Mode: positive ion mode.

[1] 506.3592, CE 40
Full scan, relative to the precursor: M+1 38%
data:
  52.956: 10
  71.073: 22
  86.096: 100  # C5H12N+
  89.912: 10
  102.019: 7  # C3H4NO3+
  113.932: 10
  116.088: 9
  125.000: 20  # C2H6O4P+
  506.361: 89  # C26H53NO6P+ (precursor)
Ion formula C26H53NO6P+; adduct and structure open. Elutes at 14.6 min.

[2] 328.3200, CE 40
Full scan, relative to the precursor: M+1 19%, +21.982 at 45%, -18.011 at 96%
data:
  55.055: 59  # C4H7+
  57.070: 88  # C4H9+
  67.054: 12  # C5H7+
  69.070: 91  # C5H9+
  71.086: 11  # C5H11+
  81.070: 22  # C6H9+
  83.086: 69  # C6H11+
  92.076: 13
  93.070: 22  # C7H9+
  95.086: 26  # C7H11+
  97.101: 16  # C7H13+
  118.968: 24
  135.116: 12
  212.880: 14
  230.890: 17
  235.896: 13
  275.272: 18
  293.283: 16  # C20H37O+ (loss of H2O + NH3)
  300.916: 13
  302.048: 12
  310.310: 100  # C20H40NO+ (loss of H2O)
  311.314: 15
Ion formula C20H42NO2+; adduct and structure open. Likely class: Fatty Acyls. Elutes at 14.4 min.

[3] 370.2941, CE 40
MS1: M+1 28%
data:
  51.915: 10
  52.068: 10
  57.070: 56  # C4H9+
  65.889: 9
  67.054: 18  # C5H7+
  69.070: 15  # C5H9+
  71.085: 86  # C5H11+
  81.070: 18  # C6H9+
  83.085: 10  # C6H11+
  85.101: 48  # C6H13+
  89.060: 40
  92.076: 14
  93.070: 55  # C7H9+
  95.049: 12  # C6H7O+
  95.086: 10  # C7H11+
  105.071: 10  # C8H9+
  107.085: 10  # C8H11+
  121.065: 100  # C8H9O+
  124.087: 81
  165.090: 23  # C10H13O2+
  227.128: 98  # C12H19O4+
  285.009: 10
Likely formula C21H36O4 ([M+NH4]+, ion C21H40NO4+). Elutes at 14.5 min.
Ranked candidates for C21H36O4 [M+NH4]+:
  2-[2-[2-(4-nonylphenoxy)ethoxy]ethoxy]ethanol, CCCCCCCCCc1ccc(OCCOCCOCCO)cc1, p=6%
  CCCCCCC(C)(C)c1ccc(OCCOCCOCCO)cc1, p=4%
  something else, p=90%

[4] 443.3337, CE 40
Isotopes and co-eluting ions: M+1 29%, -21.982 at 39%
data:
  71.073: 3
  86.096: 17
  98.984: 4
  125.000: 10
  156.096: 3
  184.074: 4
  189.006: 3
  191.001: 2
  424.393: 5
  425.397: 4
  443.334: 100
Not annotated. Elutes at 14.5 min.

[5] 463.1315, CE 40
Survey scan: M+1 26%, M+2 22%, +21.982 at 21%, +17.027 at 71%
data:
  67.055: 6  # C5H7+
  71.073: 7
  91.057: 44  # C4H11S+
  134.153: 7
  167.056: 7
  223.064: 26
  225.042: 100
  226.042: 7
  227.022: 22
  266.998: 11
  283.032: 9
  285.008: 6
  299.061: 54  # C16H13NO3S+•
  300.063: 6
  419.230: 6
Ion formula C23H22F3N2O3S+; adduct and structure open. Elutes at 14.7 min.

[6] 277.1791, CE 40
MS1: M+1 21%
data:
  57.070: 75  # C4H9+
  163.075: 2
  179.107: 34  # C11H15O2+ (loss of C6H10O)
  208.913: 2
  217.159: 2
  219.137: 4
  235.169: 100  # C15H23O2+ (loss of C2H2O)
  236.172: 10
  277.179: 62  # C17H25O3+ (precursor)
Ion formula C17H25O3+; adduct and structure open. Elutes at 14.5 min.

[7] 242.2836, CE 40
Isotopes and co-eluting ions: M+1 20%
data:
  57.070: 90  # C4H9+
  69.060: 6
  69.070: 6  # C5H9+
  71.086: 34  # C5H11+
  83.878: 6
  85.101: 13  # C6H13+
  92.076: 22
  130.837: 7
  200.071: 7
  242.284: 100  # C16H36N+ (precursor)
Ion formula C16H36N+; adduct and structure open. Elutes at 14.1 min.

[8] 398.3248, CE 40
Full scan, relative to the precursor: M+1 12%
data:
  57.070: 5  # C4H9+
  67.054: 4
  74.937: 5
  85.029: 100  # C4H5O2+
  86.096: 4
  92.131: 3
  115.964: 5
  133.976: 4
  184.072: 6
  385.125: 4
  398.326: 25  # C23H44NO4+ (precursor)
Ion formula C23H44NO4+; adduct and structure open. Elutes at 14.5 min.

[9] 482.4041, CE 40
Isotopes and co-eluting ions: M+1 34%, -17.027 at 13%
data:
  57.070: 58  # C4H9+
  71.086: 34  # C5H11+
  85.102: 7  # C6H13+
  89.060: 100
  91.057: 27
  133.086: 40
  177.113: 9
  225.042: 27
  226.041: 10
  227.042: 9
  283.174: 42  # C12H27O7+
  299.061: 9
  300.064: 11
  301.059: 10
  420.913: 7
  465.377: 23  # C25H53O7+ (loss of NH3)
Likely formula C25H52O7 ([M+NH4]+, ion C25H56NO7+). Likely class: Organooxygen compounds. Elutes at 14.8 min.
Ranked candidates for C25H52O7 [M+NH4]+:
  CCCCCCCCCCCCCOCCOCCOCCOCCOCCOCCO, p=30%
  CC(C)CCCCCCCCCCOCCOCCOCCOCCOCCOCCO, p=11%
  something else, p=59%

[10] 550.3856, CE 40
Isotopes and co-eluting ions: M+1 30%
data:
  55.055: 2
  60.081: 25  # C3H10N+
  69.070: 2
  71.073: 14
  81.070: 2
  86.097: 84  # C5H12N+
  95.086: 2
  98.984: 4
  104.107: 100  # C5H14NO+
  125.000: 40  # C2H6O4P+
  165.091: 3
  184.073: 86  # C5H15NO4P+
  532.375: 6  # C28H55NO6P+ (loss of H2O)
  550.389: 26  # C28H57NO7P+ (precursor)
Level 3: LPC 20:1 | C28H56NO7P | [M+H]+. The chain is known only by its carbons and double bonds. Elutes at 14.7 min.

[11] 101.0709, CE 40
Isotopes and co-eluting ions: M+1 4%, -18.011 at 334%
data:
  59.061: 20  # C2H7N2+ (loss of C2H2O)
  60.045: 100  # C2H6NO+ (loss of C2H3N)
  61.040: 2
Ion formula C4H9N2O+; adduct and structure open. Elutes at 14.5 min.

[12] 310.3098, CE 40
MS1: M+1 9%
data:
  55.055: 93  # C4H7+
  57.070: 100  # C4H9+
  67.054: 21  # C5H7+
  69.070: 44  # C5H9+
  71.086: 38  # C5H11+
  81.070: 41  # C6H9+
  83.085: 43  # C6H11+
  86.096: 33  # C5H12N+
  88.044: 20
  90.899: 18
  92.076: 39
  95.085: 22  # C7H11+
  97.101: 37  # C7H13+
  125.000: 34
  162.887: 19
  247.298: 22
  310.311: 92  # C20H40NO+ (precursor)
Ion formula C20H40NO+; adduct and structure open. Elutes at 14.4 min.

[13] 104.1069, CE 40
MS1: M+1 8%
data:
  58.065: 4  # C3H8N+ (loss of C2H6O)
  59.061: 3
  60.045: 5  # C2H6NO+ (loss of C3H8)
  60.081: 24  # C3H10N+ (loss of C2H4O)
  61.040: 3
  62.049: 1
  64.016: 4
  92.083: 1
  104.107: 100  # C5H14NO+ (precursor)
Ion formula C5H14NO+; adduct and structure open. Likely class: Organonitrogen compounds. May be an in-source fragment. Elutes at 14.6 min.

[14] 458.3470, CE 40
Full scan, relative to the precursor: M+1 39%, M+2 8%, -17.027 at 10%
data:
  57.070: 45  # C4H9+
  71.086: 100  # C5H11+
  85.101: 23  # C6H13+
  89.060: 96
  91.054: 20  # C7H7+
  93.070: 23  # C7H9+
  95.049: 12  # C6H7O+
  121.065: 93  # C8H9O+
  133.086: 17
  135.011: 12
  165.090: 18  # C10H13O2+
  315.181: 88  # C16H27O6+
  441.235: 20
Ion formula C25H48NO6+; adduct and structure open. Elutes at 14.4 min.

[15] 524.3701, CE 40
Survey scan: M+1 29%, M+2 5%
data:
  57.070: 5  # C4H9+
  60.081: 25  # C3H10N+
  71.073: 10
  71.086: 2
  86.096: 76  # C5H12N+
  98.984: 6  # H4O4P+
  104.107: 100  # C5H14NO+
  125.000: 41  # C2H6O4P+
  184.073: 98  # C5H15NO4P+
  185.077: 2
  506.361: 7  # C26H53NO6P+ (loss of H2O)
  524.369: 32  # C26H55NO7P+ (precursor)
LPC 18:0, C26H54NO7P, [M+H]+; lysophosphatidylcholine by its class-specific fragments. Elutes at 14.7 min.

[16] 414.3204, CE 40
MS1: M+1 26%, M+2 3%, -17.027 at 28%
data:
  57.070: 57  # C4H9+
  61.965: 8
  71.086: 73  # C5H11+
  73.975: 8
  85.101: 34  # C6H13+
  89.060: 63
  91.054: 33  # C7H7+
  91.960: 8
  93.070: 21  # C7H9+
  119.086: 47  # C9H11+
  121.065: 100  # C8H9O+
  124.882: 8
  133.086: 9
  165.091: 17  # C10H13O2+
  216.747: 8
  229.259: 8
  271.153: 94  # C14H23O5+
  408.825: 9
Ion formula C23H44NO5+; adduct and structure open. Elutes at 14.4 min.

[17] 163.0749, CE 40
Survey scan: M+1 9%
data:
  95.049: 13  # C6H7O+ (loss of C4H4O)
  105.033: 100  # C7H5O+ (loss of C3H6O)
  106.036: 5
  163.076: 9  # C10H11O2+ (precursor)
Ion formula C10H11O2+; adduct and structure open. Elutes at 14.6 min.

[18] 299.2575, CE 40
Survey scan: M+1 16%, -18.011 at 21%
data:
  55.054: 90  # C4H7+
  57.070: 70  # C4H9+
  69.070: 100  # C5H9+
  81.069: 73  # C6H9+
  146.079: 69
Ion formula C18H35O3+; adduct and structure open. Elutes at 14.7 min.

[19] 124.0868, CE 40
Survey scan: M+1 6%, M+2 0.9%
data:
  56.050: 1
  56.965: 5
  58.961: 1
  60.958: 3
  79.018: 1
  81.014: 1
  83.061: 17  # C4H7N2+ (loss of C2H3N)
  84.044: 3
  84.056: 1  # C3H6N3+ (loss of C3H4)
  88.023: 4
  90.020: 4
  107.060: 4  # C6H7N2+ (loss of NH3)
  124.087: 100  # C6H10N3+ (precursor)
Ion formula C6H10N3+; adduct and structure open. Elutes at 14.1 min.

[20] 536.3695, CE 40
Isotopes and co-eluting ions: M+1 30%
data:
  55.055: 3
  60.081: 32  # C3H10N+
  70.944: 3
  71.073: 12
  81.070: 4
  86.097: 83  # C5H12N+
  104.107: 100  # C5H14NO+
  125.000: 45  # C2H6O4P+
  184.073: 99  # C5H15NO4P+
  209.762: 3
  261.030: 3
  306.865: 3
  536.371: 32  # C27H55NO7P+ (precursor)
Fragments are those of a lysophosphatidylcholine. Mass fits LPC 19:1, C27H54NO7P, as [M+H]+. Elutes at 14.2 min.

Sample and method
Species: Canis lupus familiaris
Mass spectrometer: Thermo Q Exactive Orbitrap
Material: serum
This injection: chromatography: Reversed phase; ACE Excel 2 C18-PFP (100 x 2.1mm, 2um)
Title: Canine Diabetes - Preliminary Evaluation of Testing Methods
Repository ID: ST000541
